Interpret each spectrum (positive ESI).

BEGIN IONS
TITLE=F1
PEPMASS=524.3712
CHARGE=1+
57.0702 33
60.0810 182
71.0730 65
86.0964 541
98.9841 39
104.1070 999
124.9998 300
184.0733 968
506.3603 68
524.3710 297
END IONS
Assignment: [M+H]+ of LPC 18:0, C26H54NO7P (rule-based lipid annotation). It comes off at 3.4 min.
Assigned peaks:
- 524.3710 C26H55NO7P+ precursor
- 506.3603 C26H53NO6P+
- 184.0733 C5H15NO4P+
- 124.9998 C2H6O4P+
- 104.1070 C5H14NO+
- 86.0964 C5H12N+
- 60.0810 C3H10N+

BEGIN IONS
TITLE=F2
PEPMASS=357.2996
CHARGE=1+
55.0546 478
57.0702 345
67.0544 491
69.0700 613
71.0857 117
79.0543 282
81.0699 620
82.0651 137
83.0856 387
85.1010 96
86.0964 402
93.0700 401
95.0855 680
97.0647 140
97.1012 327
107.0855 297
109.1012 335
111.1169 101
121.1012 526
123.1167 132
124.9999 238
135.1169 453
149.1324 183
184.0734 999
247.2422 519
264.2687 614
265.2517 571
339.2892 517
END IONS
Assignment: Best formula C21H40O4 as [M+H]+; not identified further. It comes off at 3.5 min.
Assigned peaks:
- 339.2892 C21H39O3+
- 265.2517 C18H33O+
- 247.2422 C18H31+
- 149.1324 C11H17+
- 135.1169 C10H15+
- 123.1167 C9H15+
- 121.1012 C9H13+
- 111.1169 C8H15+
- 109.1012 C8H13+
- 107.0855 C8H11+
- 97.1012 C7H13+
- 97.0647 C6H9O+
- 95.0855 C7H11+
- 93.0700 C7H9+
- 85.1010 C6H13+
- 83.0856 C6H11+
- 81.0699 C6H9+
- 79.0543 C6H7+
- 71.0857 C5H11+
- 69.0700 C5H9+
- 67.0544 C5H7+
- 57.0702 C4H9+
- 55.0546 C4H7+

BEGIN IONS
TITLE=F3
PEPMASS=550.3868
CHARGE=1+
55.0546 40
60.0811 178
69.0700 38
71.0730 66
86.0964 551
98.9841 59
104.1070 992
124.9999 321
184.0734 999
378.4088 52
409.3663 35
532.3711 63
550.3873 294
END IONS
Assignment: Level 3: LPC 20:1 | C28H56NO7P | [M+H]+. It comes off at 3.5 min.
Assigned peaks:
- 550.3873 C28H57NO7P+ precursor
- 378.4088 C26H52N+
- 184.0734 C5H15NO4P+
- 124.9999 C2H6O4P+
- 104.1070 C5H14NO+
- 98.9841 H4O4P+
- 86.0964 C5H12N+
- 60.0811 C3H10N+
- 55.0546 C4H7+

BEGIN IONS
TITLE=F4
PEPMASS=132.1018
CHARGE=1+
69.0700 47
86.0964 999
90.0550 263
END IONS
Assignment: C6H14NO2+; most likely C6H13NO2 as [M+H]+. No structure assigned. Likely class: Carboxylic acids and derivatives. It comes off at 3.5 min.
Assigned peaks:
- 90.0550 C3H8NO2+
- 86.0964 C5H12N+
- 69.0700 C5H9+
Structure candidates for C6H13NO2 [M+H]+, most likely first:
- Leucine, CC(C)CC(N)C(=O)O (0.35)
- Isoleucine, CCC(C)C(N)C(=O)O (0.06)
- something else (0.59)

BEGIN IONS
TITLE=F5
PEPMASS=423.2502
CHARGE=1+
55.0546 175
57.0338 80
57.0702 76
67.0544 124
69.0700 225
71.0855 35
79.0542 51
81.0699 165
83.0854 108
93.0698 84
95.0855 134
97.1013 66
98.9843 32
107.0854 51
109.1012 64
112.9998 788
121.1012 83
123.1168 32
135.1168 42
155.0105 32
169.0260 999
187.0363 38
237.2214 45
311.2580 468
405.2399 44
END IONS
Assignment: C20H40O7P+; most likely C20H39O7P as [M+H]+. No structure assigned. Likely class: Glycerophospholipids. It comes off at 3.5 min.
Assigned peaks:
- 405.2399 C20H38O6P+
- 311.2580 C19H35O3+
- 237.2214 C16H29O+
- 169.0260 C4H10O5P+
- 135.1168 C10H15+
- 121.1012 C9H13+
- 112.9998 CH6O4P+
- 109.1012 C8H13+
- 107.0854 C8H11+
- 97.1013 C7H13+
- 95.0855 C7H11+
- 93.0698 C7H9+
- 83.0854 C6H11+
- 81.0699 C6H9+
- 79.0542 C6H7+
- 69.0700 C5H9+
- 67.0544 C5H7+
- 57.0702 C4H9+
- 57.0338 C3H5O+
- 55.0546 C4H7+
Structure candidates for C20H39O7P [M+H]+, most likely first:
- CCCCCCC=CCCCCCCCC(=O)OCC(O)COP(=O)(O)OC (in silico) (0.18)
- something else (0.82)

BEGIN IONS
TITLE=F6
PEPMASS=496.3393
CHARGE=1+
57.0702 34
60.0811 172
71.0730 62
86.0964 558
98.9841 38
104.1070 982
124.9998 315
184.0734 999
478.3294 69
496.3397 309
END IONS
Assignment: LPC 16:0, C24H50NO7P, [M+H]+; lysophosphatidylcholine by its class-specific fragments. It comes off at 3.5 min.
Assigned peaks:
- 496.3397 C24H51NO7P+ precursor
- 478.3294 C24H49NO6P+
- 184.0734 C5H15NO4P+
- 124.9998 C2H6O4P+
- 104.1070 C5H14NO+
- 86.0964 C5H12N+
- 60.0811 C3H10N+

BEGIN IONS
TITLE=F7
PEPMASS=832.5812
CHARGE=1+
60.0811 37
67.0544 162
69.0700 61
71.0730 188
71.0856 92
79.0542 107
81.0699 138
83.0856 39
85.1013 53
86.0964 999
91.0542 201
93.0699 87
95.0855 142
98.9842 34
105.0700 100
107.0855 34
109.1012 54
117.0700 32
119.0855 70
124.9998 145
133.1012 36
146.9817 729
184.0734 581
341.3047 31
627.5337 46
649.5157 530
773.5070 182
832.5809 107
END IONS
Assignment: Best ion formula, uncertain: C46H84NNaO8P+. Likely class: Glycerophospholipids. It comes off at 3.5 min.
Assigned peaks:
- 832.5809 C46H84NNaO8P+ precursor
- 773.5070 C43H75NaO8P+
- 146.9817 C2H5NaO4P+
- 119.0855 C9H11+
- 109.1012 C8H13+
- 105.0700 C8H9+
- 95.0855 C7H11+
- 93.0699 C7H9+
- 91.0542 C7H7+
- 86.0964 C5H12N+
- 85.1013 C6H13+
- 81.0699 C6H9+
- 79.0542 C6H7+
- 71.0856 C5H11+
- 69.0700 C5H9+
- 67.0544 C5H7+

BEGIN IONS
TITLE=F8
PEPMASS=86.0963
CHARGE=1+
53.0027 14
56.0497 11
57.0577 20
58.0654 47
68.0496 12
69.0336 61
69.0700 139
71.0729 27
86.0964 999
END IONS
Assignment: Composition C5H12N+; not identified further. Possibly formed in the source. It comes off at 3.5 min.
Assigned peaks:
- 86.0964 C5H12N+ precursor
- 69.0700 C5H9+
- 58.0654 C3H8N+
- 56.0497 C3H6N+

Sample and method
Source: Mus musculus
MS platform: Q Exactive
This injection: health: healthy; time: 12 days post infection; method: reverse phase C8, positive ESI, Q Exactive Plus, ddMS2; treatment: uninfected control; setting: 2.5 cm from anus; material: large intestine tissue
Data set: Mice GIMap Large-Intestine Positive
